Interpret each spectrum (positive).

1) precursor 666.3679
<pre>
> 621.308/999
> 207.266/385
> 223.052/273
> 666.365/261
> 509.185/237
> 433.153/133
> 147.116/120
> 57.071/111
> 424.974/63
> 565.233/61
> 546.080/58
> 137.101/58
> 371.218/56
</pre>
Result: No annotation. tR 340 s.

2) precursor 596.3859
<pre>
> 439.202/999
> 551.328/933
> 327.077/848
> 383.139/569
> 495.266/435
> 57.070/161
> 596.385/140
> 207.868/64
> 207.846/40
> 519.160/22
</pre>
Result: Unassigned. tR 346 s.

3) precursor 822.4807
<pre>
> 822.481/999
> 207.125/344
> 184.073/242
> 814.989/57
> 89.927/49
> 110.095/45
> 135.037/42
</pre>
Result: No confident match or formula. tR 346 s.

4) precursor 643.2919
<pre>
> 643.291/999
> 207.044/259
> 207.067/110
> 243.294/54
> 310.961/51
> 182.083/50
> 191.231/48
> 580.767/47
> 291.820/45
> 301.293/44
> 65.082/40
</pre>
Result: Likely formula C33H50O7P2 ([M+Na]+, ion C33H50NaO7P2+). This ion alone may not settle the call. tR 354 s.

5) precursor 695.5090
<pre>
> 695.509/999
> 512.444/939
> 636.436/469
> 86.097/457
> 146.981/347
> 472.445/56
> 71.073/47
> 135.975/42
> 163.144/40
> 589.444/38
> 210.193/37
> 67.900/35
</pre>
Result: Likely formula C37H73N2O6P ([M+Na]+, ion C37H73N2NaO6P+). tR 362 s.
Assigned peaks: 86.097: C5H12N+; 146.981: C2H5NaO4P+; 163.144: C7H19N2O2+; 512.444: C32H59NNaO2+; 636.436: C34H64NNaO6P+; 695.509: C37H73N2NaO6P+ (precursor)

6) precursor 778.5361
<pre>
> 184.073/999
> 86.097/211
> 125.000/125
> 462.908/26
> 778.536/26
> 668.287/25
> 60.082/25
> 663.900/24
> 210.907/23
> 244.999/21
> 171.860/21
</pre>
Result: Level 3: PC 36:6 | C44H76NO8P | [M+H]+. tR 368 s.
Assigned peaks: 86.097: C5H12N+; 125.000: C2H6O4P+; 184.073: C5H15NO4P+; 778.536: C44H77NO8P+ (precursor)

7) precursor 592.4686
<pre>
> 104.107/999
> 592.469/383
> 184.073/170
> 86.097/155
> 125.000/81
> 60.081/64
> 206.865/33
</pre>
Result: [M+H]+ of LPC O-24:1, C32H66NO6P. tR 370 s.
Assigned peaks: 60.081: C3H10N+; 86.097: C5H12N+; 104.107: C5H14NO+; 125.000: C2H6O4P+; 184.073: C5H15NO4P+; 592.469: C32H67NO6P+ (precursor)

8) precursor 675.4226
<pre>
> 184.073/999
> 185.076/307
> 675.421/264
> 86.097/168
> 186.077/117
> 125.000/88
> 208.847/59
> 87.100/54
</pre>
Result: Unassigned. tR 370 s.

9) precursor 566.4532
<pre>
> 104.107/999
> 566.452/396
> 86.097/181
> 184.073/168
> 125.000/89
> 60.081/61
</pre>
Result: Composition C30H65NO6P+; not identified further. tR 372 s.
Assigned peaks: 60.081: C3H10N+; 86.097: C5H12N+; 104.107: C5H14NO+; 125.000: C2H6O4P+; 184.073: C5H15NO4P+; 566.452: C30H65NO6P+ (precursor)

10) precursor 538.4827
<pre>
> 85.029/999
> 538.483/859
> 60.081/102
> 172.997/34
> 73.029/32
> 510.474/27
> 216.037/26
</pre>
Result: Composition C33H64NO4+; not identified further. tR 378 s.
Assigned peaks: 60.081: C3H10N+; 85.029: C4H5O2+; 538.483: C33H64NO4+ (precursor)

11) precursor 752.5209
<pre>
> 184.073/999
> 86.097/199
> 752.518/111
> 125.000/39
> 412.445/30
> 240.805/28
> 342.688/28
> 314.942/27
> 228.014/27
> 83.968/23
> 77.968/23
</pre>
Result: Level 3: PC 34:5 | C42H74NO8P | [M+H]+. tR 378 s.
Assigned peaks: 86.097: C5H12N+; 184.073: C5H15NO4P+; 752.518: C42H75NO8P+ (precursor)

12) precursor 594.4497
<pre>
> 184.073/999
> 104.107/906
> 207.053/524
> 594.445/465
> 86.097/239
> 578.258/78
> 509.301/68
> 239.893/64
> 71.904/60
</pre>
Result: Lipid: LPC 23:0 (C31H64NO7P, [M+H]+). tR 380 s.
Assigned peaks: 86.097: C5H12N+; 104.107: C5H14NO+; 184.073: C5H15NO4P+; 594.445: C31H65NO7P+ (precursor)

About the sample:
Species: Homo sapiens
Instrument: Q-Exactive HF
Time: after training
Treatment: after mindfulness training
Study: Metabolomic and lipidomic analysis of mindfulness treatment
